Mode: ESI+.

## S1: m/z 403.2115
95.0857:30[C7H11+] 105.0698:30[C8H9+] 107.0856:39[C8H11+] 119.0858:28[C9H11+] 121.0648:27[C8H9O+] 145.1012:33[C11H13+] 157.1008:31[C12H13+] 161.0961:29[C11H13O+] 385.2016:50[C23H29O5+ loss of H2O] 403.2117:100[C23H31O6+ (precursor)]
Result: The ion is C23H31O6+. Estimated probability 1.00. Eluted at 493 s.

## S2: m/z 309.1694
109.1012:85[C8H13+] 121.1012:94[C9H13+ loss of C8H12O5] 171.1170:81[C13H15+ loss of C4H10O5] 217.1221:88[C14H17O2+ loss of C3H8O3] 231.1377:96[C15H19O2+ loss of C2H6O3] 249.1487:69[C15H21O3+ loss of C2H4O2] 259.1324:70[C16H19O3+ loss of CH6O2] 277.1432:93[C16H21O4+ loss of CH4O] 291.1586:83[C17H23O4+ loss of H2O] 309.1693:100[C17H25O5+ (precursor)]
Result: The ion is C17H25O5+. Estimated probability 0.91. Eluted at 479 s.

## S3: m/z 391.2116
107.0855:29[C8H11+] 109.0648:27[C7H9O+] 133.1013:32[C10H13+] 145.1012:29[C11H13+] 149.0234:100[C8H5O3+] 157.1012:29[C12H13+] 313.1802:36[C20H25O3+ loss of C2H6O3] 355.1901:33[C22H27O4+ loss of 2 H2O] 373.2024:53[C22H29O5+ loss of H2O] 391.2122:84[C22H31O6+ (precursor)]
Result: The ion is C22H31O6+. Estimated probability 1.00. Eluted at 494 s.

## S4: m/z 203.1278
83.0857:100[C6H11+ loss of C4H8O4] 93.0699:6[C7H9+ loss of C3H10O4] 111.0805:79[C7H11O+ loss of C3H8O3] 121.0649:5[C8H9O+ loss of C2H10O3] 125.0961:5[C8H13O+ loss of C2H6O3] 129.0910:6[C7H13O2+ loss of C3H6O2] 139.0753:42[C8H11O2+ loss of C2H8O2] 143.1067:15[C8H15O2+ loss of C2H4O2] 157.0861:40[C8H13O3+ loss of C2H6O] 189.1121:73[C9H17O4+ loss of CH2]
Result: C10H19O4+; most likely C10H18O4 as [M+H]+. No structure assigned. Likely class: Fatty Acyls. Estimated probability 0.99. Eluted at 494 s.
Chance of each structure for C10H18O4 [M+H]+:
  8-ethoxy-8-oxooctanoic acid, CCOC(=O)CCCCCCC(=O)O (0.18)
  Dimethyl suberate, COC(=O)CCCCCCC(=O)OC (0.13)
  Sebacic acid, O=C(O)CCCCCCCCC(=O)O (0.09)
  COC(=O)CCCCCCCC(=O)O (0.08)
  something else (0.52)

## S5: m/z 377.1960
145.1011:35[C11H13+] 239.1431:36[C17H19O+ loss of C4H10O5] 267.1375:41[C18H19O2+ loss of C3H10O4] 285.1478:39[C18H21O3+ loss of C3H8O3] 299.1639:51[C19H23O3+ loss of C2H6O3] 313.1799:39[C20H25O3+ loss of CH2O2 + H2O] 317.1752:36[C19H25O4+ loss of C2H4O2] 327.1588:44[C20H23O4+ loss of CH6O2] 359.1855:77[C21H27O5+ loss of H2O] 377.1955:100[C21H29O6+ (precursor)]
Result: The ion is C21H29O6+. Estimated probability 1.00. Eluted at 459 s.

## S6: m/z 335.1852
109.0649:67[C7H9O+] 145.1011:43[C11H13+ loss of C8H14O5] 171.1169:44[C13H15+ loss of C6H12O5] 243.1378:47[C16H19O2+ loss of C3H8O3] 257.1537:53[C17H21O2+ loss of C2H6O3] 275.1640:58[C17H23O3+ loss of C2H4O2] 303.1588:62[C18H23O4+ loss of CH4O] 317.1743:63[C19H25O4+ loss of H2O] 317.2113:46 335.1848:100[C19H27O5+ (precursor)]
Result: The ion is C19H27O5+. Estimated probability 1.00. Eluted at 481 s.

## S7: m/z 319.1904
107.0855:29[C8H11+] 119.0856:27[C9H11+] 157.1010:36[C12H13+ loss of C7H14O4] 171.1167:30[C13H15+ loss of C6H12O4] 199.1116:32[C14H15O+ loss of C5H12O3] 213.1277:30[C15H17O+ loss of C4H10O3] 259.1320:34[C16H19O3+ loss of C3H8O] 301.1427:30 301.1794:54[C19H25O3+ loss of H2O] 319.1904:100[C19H27O4+ (precursor)]
Result: The ion is C19H27O4+. Estimated probability 1.00. Eluted at 496 s.

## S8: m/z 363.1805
225.1274:31[C16H17O+ loss of C4H10O5] 257.1534:32[C17H21O2+ loss of C3H6O4] 271.1331:29[C17H19O3+ loss of C3H8O3] 285.1483:48[C18H21O3+ loss of C2H6O3] 303.1586:42[C18H23O4+ loss of C2H4O2] 313.1430:29[C19H21O4+ loss of CH6O2] 317.1747:29[C19H25O4+ loss of CH2O2] 331.1540:29[C19H23O5+ loss of CH4O] 345.1701:48[C20H25O5+ loss of H2O] 363.1795:100[C20H27O6+ (precursor)]
Result: The ion is C20H27O6+. Estimated probability 1.00. Eluted at 475 s.

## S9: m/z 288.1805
83.0856:8[C6H11+] 111.0805:8[C7H11O+ loss of C7H15NO4] 125.0961:3 153.0910:22[C9H13O2+ loss of C5H13NO3] 156.1384:4 169.1223:15[C10H17O2+ loss of C4H9NO3] 193.1222:5[C12H17O2+ loss of C2H9NO3] 211.1329:100[C12H19O3+ loss of C2H7NO2] 239.1279:9[C13H19O4+ loss of CH7NO] 271.1543:3
Result: The ion is C14H26NO5+. Estimated probability 1.00. Eluted at 482 s.

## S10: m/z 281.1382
99.0441:71[C5H7O2+ loss of C10H14O3] 109.0648:42[C7H9O+ loss of C8H12O4] 151.0755:57[C9H11O2+ loss of C6H10O3] 161.0963:46[C11H13O+ loss of C4H8O4] 189.0911:50[C12H13O2+ loss of C3H8O3] 203.1066:75[C13H15O2+ loss of C2H6O3] 221.1168:49[C13H17O3+ loss of C2H4O2] 231.1017:92[C14H15O3+ loss of CH6O2] 249.1120:100[C14H17O4+ loss of CH4O] 267.1225:70[C14H19O5+ loss of CH2]
Result: C15H21O5+; most likely C15H20O5 as [M+H]+. No structure assigned. Estimated probability 0.89. Eluted at 477 s.

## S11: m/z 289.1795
109.0648:27[C7H9O+ loss of C11H16O2] 119.0856:27[C9H11+ loss of C9H14O3] 145.1012:27[C11H13+ loss of C7H12O3] 151.0755:44[C9H11O2+ loss of C9H14O] 173.0961:30[C12H13O+ loss of C6H12O2] 229.1227:43[C15H17O2+ loss of C3H8O] 229.1587:32[C16H21O+ loss of C2H4O2] 271.1331:37 271.1691:41[C18H23O2+ loss of H2O] 289.1797:100[C18H25O3+ (precursor)]
Result: The ion is C18H25O3+. Estimated probability 1.00. Eluted at 474 s.

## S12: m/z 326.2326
81.0700:8[C6H9+] 93.0699:8[C7H9+] 107.0855:9[C8H11+] 111.0440:7[C6H7O2+] 149.1325:65[C11H17+ loss of C7H15NO4] 167.1431:22[C11H19O+ loss of C7H13NO3] 184.1695:34[C11H22NO+ loss of C7H10O3] 266.2112:38[C16H28NO2+ loss of C2H4O2] 294.2059:100[C17H28NO3+ loss of CH4O] 326.2310:27[C18H32NO4+ (precursor)]
Result: The ion is C18H32NO4+. Estimated probability 1.00. Eluted at 487 s.

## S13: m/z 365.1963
119.0855:58[C9H11+] 171.1169:81[C13H15+ loss of C7H14O6] 199.1117:72[C14H15O+ loss of C6H14O5] 255.1381:61[C17H19O2+ loss of C3H10O4] 269.1534:57[C18H21O2+ loss of C2H8O4] 287.1634:84[C18H23O3+ loss of C2H6O3] 315.1583:67[C19H23O4+ loss of CH6O2] 333.1695:61[C19H25O5+ loss of CH4O] 347.1851:100[C20H27O5+ loss of H2O] 365.1940:91[C20H29O6+ (precursor)]
Result: The ion is C20H29O6+. Estimated probability 1.00. Eluted at 482 s.

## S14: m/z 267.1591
93.0699:13[C7H9+ loss of C8H14O4] 97.0648:31[C6H9O+ loss of C9H14O3] 151.0753:15[C9H11O2+ loss of C6H12O2] 151.1117:15[C10H15O+ loss of C5H8O3] 189.1273:20[C13H17O+ loss of C2H6O3] 193.1222:33[C12H17O2+ loss of C3H6O2] 207.1379:100[C13H19O2+ loss of C2H4O2] 217.1224:44[C14H17O2+ loss of CH6O2] 235.1328:96[C14H19O3+ loss of CH4O] 267.1586:84[C15H23O4+ (precursor)]
Result: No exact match. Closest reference: Methyl jasmonate, CCC=CCC1C(=O)CCC1CC(=O)OC ([M+H]+ 225.1485), shifted by +42.0106 (+C2H2O). So [M+H]+ of C15H22O4. Treat the relationship as a lead only. Eluted at 467 s.

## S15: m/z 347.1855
100.0756:21 171.1168:24[C13H15+ loss of C7H12O5] 213.1294:32 255.1379:21[C17H19O2+ loss of C3H8O3] 269.1536:28[C18H21O2+ loss of C2H6O3] 283.1688:24[C19H23O2+ loss of CH2O2 + H2O] 287.1638:23[C18H23O3+ loss of C2H4O2] 315.1590:27[C19H23O4+ loss of CH4O] 329.1746:37[C20H25O4+ loss of H2O] 347.1853:100[C20H27O5+ (precursor)]
Result: The ion is C20H27O5+. Estimated probability 1.00. Eluted at 470 s.

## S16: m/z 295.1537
85.0649:45[C5H9O+] 161.0962:48[C11H13O+ loss of C5H10O4] 175.1117:57[C12H15O+ loss of C4H8O4] 197.0808:100[C10H13O4+ loss of C6H10O] 203.1067:63[C13H15O2+ loss of C3H8O3] 217.1225:60[C14H17O2+ loss of C2H6O3] 235.1322:58[C14H19O3+ loss of C2H4O2] 245.1174:69[C15H17O3+ loss of CH6O2] 263.1274:69[C15H19O4+ loss of CH4O] 295.1527:60[C16H23O5+ (precursor)]
Result: C16H23O5+; most likely C16H22O5 as [M+H]+. No structure assigned. Estimated probability 0.78. Eluted at 479 s.
Chance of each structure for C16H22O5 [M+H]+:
  COC1=C(OC)C(=O)C(CC=C(C)CCCO)=C(C)C1=O (0.25)
  something else (0.75)

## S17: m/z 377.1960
119.0855:28[C9H11+] 171.1165:30[C13H15+] 225.1273:28[C16H17O+ loss of C5H12O5] 285.1479:33[C18H21O3+ loss of C3H8O3] 299.1636:47[C19H23O3+ loss of C2H6O3] 313.1797:29[C20H25O3+ loss of CH2O2 + H2O] 327.1588:39[C20H23O4+ loss of CH6O2] 345.1700:50[C20H25O5+ loss of CH4O] 359.1848:50[C21H27O5+ loss of H2O] 377.1957:100[C21H29O6+ (precursor)]
Result: C21H29O6+; most likely C21H28O6 as [M+H]+. No structure assigned. Likely class: Prenol lipids. Estimated probability 0.86. Eluted at 484 s.

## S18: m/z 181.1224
81.0700:2[C6H9+ loss of C5H8O2] 93.0698:4[C7H9+ loss of C4H8O2] 95.0855:6[C7H11+ loss of C4H6O2] 107.0854:10[C8H11+ loss of C3H6O2] 121.1011:7[C9H13+ loss of C2H4O2] 135.1167:22[C10H15+ loss of CH2O2] 139.0752:4[C8H11O2+ loss of C3H6] 145.1011:5[C11H13+ loss of 2 H2O] 163.1117:18[C11H15O+ loss of H2O] 181.1222:100[C11H17O2+ (precursor)]
Result: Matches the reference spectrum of Dihydroactinidiolide. Formula C11H16O2, ion [M+H]+, structure CC1(C)CCCC2(C)OC(=O)C=C12. Compound class: Benzofurans. Eluted at 471 s.

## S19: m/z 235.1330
105.0699:33[C8H9+ loss of C6H10O3] 119.0856:40[C9H11+ loss of C5H8O3] 131.0855:33[C10H11+ loss of C4H8O3] 147.1168:34[C11H15+ loss of C3H4O3] 157.1012:35[C12H13+ loss of C2H6O3] 175.1117:61[C12H15O+ loss of C2H4O2] 203.1066:30[C13H15O2+ loss of CH4O] 207.1380:28[C13H19O2+ loss of CO] 217.0862:53 235.1327:100[C14H19O3+ (precursor)]
Result: The ion is C14H19O3+. Estimated probability 0.99. Eluted at 488 s.

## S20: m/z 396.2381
75.0443:23[C3H7O2+] 83.0493:100[C5H7O+] 95.0491:35[C6H7O+] 95.0855:26[C7H11+] 107.0855:27[C8H11+] 121.1012:24[C9H13+] 139.1116:25[C9H15O+] 165.0911:64[C10H13O2+] 179.1429:32[C12H19O+] 361.2015:23[C21H29O5+ loss of H2O + NH3]
Result: The ion is C21H34NO6+. Estimated probability 1.00. Eluted at 492 s.

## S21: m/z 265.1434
145.1012:20[C11H13+ loss of C4H8O4] 163.1119:20[C11H15O+ loss of C4H6O3] 167.0703:33[C9H11O3+ loss of C6H10O] 187.1117:20[C13H15O+ loss of C2H6O3] 191.1066:100[C12H15O2+ loss of C3H6O2] 205.1224:76[C13H17O2+ loss of C2H4O2] 219.1381:19[C14H19O2+ loss of CH2O2] 233.1169:19[C14H17O3+ loss of CH4O] 247.1327:33[C15H19O3+ loss of H2O] 265.1432:78[C15H21O4+ (precursor)]
Result: The ion is C15H21O4+. Estimated probability 1.00. Eluted at 461 s.

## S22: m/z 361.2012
145.1012:39[C11H13+] 171.1166:40[C13H15+ loss of C8H14O5] 255.1388:47[C17H19O2+ loss of C4H10O3] 283.1377:45 283.1649:47 301.1434:38[C18H21O4+ loss of C3H8O] 301.1791:43[C19H25O3+ loss of C2H4O2] 329.1744:45[C20H25O4+ loss of CH4O] 343.1908:63[C21H27O4+ loss of H2O] 361.2008:100[C21H29O5+ (precursor)]
Result: The ion is C21H29O5+. Estimated probability 0.99. Eluted at 487 s.

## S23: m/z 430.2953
81.0337:12[C5H5O+] 93.0699:14[C7H9+] 95.0491:17[C6H7O+] 96.0808:96[C6H10N+] 107.0855:12[C8H11+] 109.0648:17[C7H9O+] 112.0757:90[C6H10NO+] 119.0855:10[C9H11+] 121.0648:11[C8H9O+] 430.2952:100[C26H40NO4+ (precursor)]
Result: The ion is C26H40NO4+. Estimated probability 1.00. Eluted at 489 s.

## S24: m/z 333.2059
157.1012:18[C12H13+ loss of C8H16O4] 159.1170:19[C12H15+ loss of C8H14O4] 171.1169:17[C13H15+ loss of C7H14O4] 255.1742:20[C18H23O+ loss of C2H6O3] 273.1846:24[C18H25O2+ loss of C2H4O2] 283.1686:45[C19H23O2+ loss of CH6O2] 301.1790:100[C19H25O3+ loss of CH4O] 315.1583:17 315.1956:17[C20H27O3+ loss of H2O] 333.2057:28[C20H29O4+ (precursor)]
Result: The ion is C20H29O4+. Estimated probability 1.00. Eluted at 489 s.

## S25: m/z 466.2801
84.0445:12[C4H6NO+] 102.0550:15[C4H8NO2+] 124.0756:10[C7H10NO+] 125.0598:4[C7H9O2+] 142.0863:9[C7H12NO2+] 222.1490:5[C13H20NO2+] 234.1489:10[C14H20NO2+] 431.2067:5 448.2694:100[C25H38NO6+ loss of H2O] 466.2800:76[C25H40NO7+ (precursor)]
Result: The ion is C25H40NO7+. Estimated probability 1.00. Eluted at 470 s.

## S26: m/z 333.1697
135.0440:53[C8H7O2+ loss of C11H18O3] 145.1013:32[C11H13+ loss of C8H12O5] 255.1376:36[C17H19O2+ loss of C2H6O3] 269.1533:40[C18H21O2+ loss of CH2O2 + H2O] 273.1485:48[C17H21O3+ loss of C2H4O2] 287.1638:40[C18H23O3+ loss of CH2O2] 301.1434:32[C18H21O4+ loss of CH4O] 315.1583:49[C19H23O4+ loss of H2O] 315.1956:45 333.1688:100[C19H25O5+ (precursor)]
Result: The ion is C19H25O5+. Estimated probability 1.00. Eluted at 484 s.

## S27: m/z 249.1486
83.0856:7[C6H11+ loss of C9H10O3] 95.0491:100[C6H7O+ loss of C9H14O2] 107.0855:5[C8H11+ loss of C7H10O3] 111.0804:12[C7H11O+ loss of C8H10O2] 123.0440:4 153.0910:10[C9H13O2+ loss of C6H8O] 189.1273:4[C13H17O+ loss of C2H4O2] 191.1067:4[C12H15O2+ loss of C3H6O] 207.1379:9[C13H19O2+ loss of C2H2O] 249.1483:20[C15H21O3+ (precursor)]
Result: The ion is C15H21O3+. Estimated probability 1.00. Eluted at 458 s.

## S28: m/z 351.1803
107.0856:52[C8H11+] 157.1010:51[C12H13+ loss of C7H14O6] 199.1117:55[C14H15O+ loss of C5H12O5] 231.1378:67[C15H19O2+ loss of C4H8O4] 259.1332:52[C16H19O3+ loss of C3H8O3] 273.1484:100[C17H21O3+ loss of C2H6O3] 301.1429:53[C18H21O4+ loss of CH6O2] 333.1694:73[C19H25O5+ loss of H2O] 333.2060:55 351.1799:82[C19H27O6+ (precursor)]
Result: The ion is C19H27O6+. Estimated probability 0.99. Eluted at 469 s.

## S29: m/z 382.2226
147.1167:9[C11H15+] 195.1377:10[C12H19O2+ loss of C8H13NO4] 255.1744:8[C18H23O+ loss of C2H9NO5] 273.1845:19[C18H25O2+ loss of C2H7NO4] 283.1685:8[C19H23O2+ loss of CH9NO4] 291.1947:18[C18H27O3+ loss of C2H5NO3] 301.1791:24[C19H25O3+ loss of CH7NO3] 319.1898:18[C19H27O4+ loss of CH5NO2] 347.1853:100[C20H27O5+ loss of H2O + NH3] 365.1963:53[C20H29O6+ loss of NH3]
Result: C20H32NO6+; most likely C20H28O6 as [M+NH4]+. No structure assigned. Estimated probability 1.00. Eluted at 483 s.

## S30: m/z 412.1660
107.0491:37[C7H7O+ hydroxybenzyl] 200.0817:15[C11H10N3O+] 261.1014:7[C17H13N2O+ loss of C8H9NO2] 278.1285:77[C17H16N3O+ loss of C8H6O2] 288.1120:11 345.1699:7 359.1847:6 363.1426:6 377.1982:9 412.1651:100[C25H22N3O3+ (precursor)]
Result: Coelenteramide, O=C(Cc1ccc(O)cc1)Nc1ncc(-c2ccc(O)cc2)nc1Cc1ccccc1; C25H21N3O3, [M+H]+. No standard was run. Likely class: Benzene and substituted derivatives. Estimated probability 0.97. Eluted at 478 s.
Chance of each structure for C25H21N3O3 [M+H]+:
  Coelenteramide, O=C(Cc1ccc(O)cc1)Nc1ncc(-c2ccc(O)cc2)nc1Cc1ccccc1 (0.97)
  something else (0.03)

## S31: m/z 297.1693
85.0285:32[C4H5O2+] 153.0546:34[C8H9O3+ loss of C8H16O2] 153.1274:57[C10H17O+ loss of C6H8O4] 179.1068:39[C11H15O2+ loss of C5H10O3] 187.1117:50[C13H15O+ loss of C3H10O4] 193.1223:100[C12H17O2+ loss of C4H8O3] 205.1225:62[C13H17O2+ loss of C3H8O3] 237.1483:93[C14H21O3+ loss of C2H4O2] 261.1484:43[C16H21O3+ loss of 2 H2O] 265.1434:47[C15H21O4+ loss of CH4O]
Result: The ion is C16H25O5+. Estimated probability 1.00. Eluted at 492 s.

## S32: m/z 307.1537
145.1012:49[C11H13+ loss of C6H10O5] 159.1169:45[C12H15+ loss of C5H8O5] 187.1118:79[C13H15O+ loss of C4H8O4] 201.1272:50[C14H17O+ loss of C3H6O4] 215.1071:60[C14H15O2+ loss of C3H8O3] 229.1224:61[C15H17O2+ loss of C2H6O3] 247.1326:62[C15H19O3+ loss of C2H4O2] 275.1279:55[C16H19O4+ loss of CH4O] 289.1793:64 307.1530:100[C17H23O5+ (precursor)]
Result: The ion is C17H23O5+. Estimated probability 1.00. Eluted at 485 s.

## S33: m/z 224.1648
136.0757:2 148.0755:2 150.0913:3[C9H12NO+ loss of C4H10O] 152.1070:4[C9H14NO+ loss of C4H8O] 163.0992:4 164.1070:25[C10H14NO+ loss of C3H8O] 178.1226:5[C11H16NO+ loss of C2H6O] 180.1382:2 206.1540:74[C13H20NO+ loss of H2O] 224.1646:100[C13H22NO2+ (precursor)]
Result: The ion is C13H22NO2+. Estimated probability 1.00. Eluted at 480 s.

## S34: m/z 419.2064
95.0854:25[C7H11+] 105.0698:27[C8H9+] 107.0855:28[C8H11+] 119.0855:28[C9H11+] 127.0393:37[C6H7O3+] 133.1012:22[C10H13+] 145.1010:21[C11H13+] 173.0960:23[C12H13O+] 341.1752:20[C21H25O4+ loss of C2H6O3] 419.2090:100[C23H31O7+ (precursor)]
Result: The ion is C23H31O7+. Estimated probability 0.99. Eluted at 495 s.

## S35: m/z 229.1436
99.0440:20[C5H7O2+ loss of C7H14O2] 109.1012:20[C8H13+ loss of C4H8O4] 114.9945:36 133.1012:49[C10H13+ loss of C2H8O4] 151.1118:48[C10H15O+ loss of C2H6O3] 161.0962:21[C11H13O+ loss of CH8O3] 169.1223:18[C10H17O2+ loss of C2H4O2] 179.1066:20[C11H15O2+ loss of CH6O2] 211.1328:100[C12H19O3+ loss of H2O] 215.1279:26[C11H19O4+ loss of CH2]
Result: C12H21O4+; most likely C12H20O4 as [M+H]+. No structure assigned. Estimated probability 0.98. Eluted at 478 s.

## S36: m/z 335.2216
159.1169:35[C12H15+ loss of C8H16O4] 171.1171:30[C13H15+ loss of C7H16O4] 173.1324:39[C13H17+ loss of C7H14O4] 219.1377:34[C14H19O2+ loss of C6H12O2] 243.1378:59 299.2003:40[C20H27O2+ loss of 2 H2O] 305.2106:52[C19H29O3+ loss of CH2O] 317.1745:40 317.2112:100[C20H29O3+ loss of H2O] 335.2219:50[C20H31O4+ (precursor)]
Result: The ion is C20H31O4+. Estimated probability 1.00. Eluted at 484 s.

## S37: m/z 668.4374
88.0393:28[C3H6NO2+] 93.0698:6[C7H9+] 107.0854:8[C8H11+] 111.0804:9[C7H11O+] 119.0855:7[C9H11+] 121.1011:13[C9H13+] 280.1908:7[C16H26NO3+] 298.2011:10[C16H28NO4+] 650.4273:15[C36H60NO9+ loss of H2O] 668.4370:100[C36H62NO10+ (precursor)]
Result: The ion is C36H62NO10+. Estimated probability 0.99. Eluted at 495 s.

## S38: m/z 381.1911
157.1010:64[C12H13+] 159.1173:71[C12H15+] 243.1381:77[C16H19O2+ loss of C4H10O5] 257.1541:68[C17H21O2+ loss of C3H8O5] 271.1325:80[C17H19O3+ loss of C3H10O4] 285.1480:95[C18H21O3+ loss of C2H8O4] 289.1434:66[C17H21O4+ loss of C3H8O3] 303.1584:100[C18H23O4+ loss of C2H6O3] 331.1537:90[C19H23O5+ loss of CH6O2] 381.1915:90[C20H29O7+ (precursor)]
Result: The ion is C20H29O7+. Estimated probability 1.00. Eluted at 461 s.

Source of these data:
Source given for the study: environmental samples
MS platform: Q Exactive
Preparation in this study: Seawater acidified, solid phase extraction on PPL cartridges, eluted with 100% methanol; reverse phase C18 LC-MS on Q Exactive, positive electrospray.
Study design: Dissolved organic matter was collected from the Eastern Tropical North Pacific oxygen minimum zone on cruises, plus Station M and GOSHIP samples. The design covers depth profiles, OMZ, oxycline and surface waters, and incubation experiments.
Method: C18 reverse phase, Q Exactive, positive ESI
Extract: solid phase extraction (PPL), methanol
Material: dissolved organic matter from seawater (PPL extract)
Project: Lab ETNP 2017 and 2018
Tags: DOM, marine metabolomes
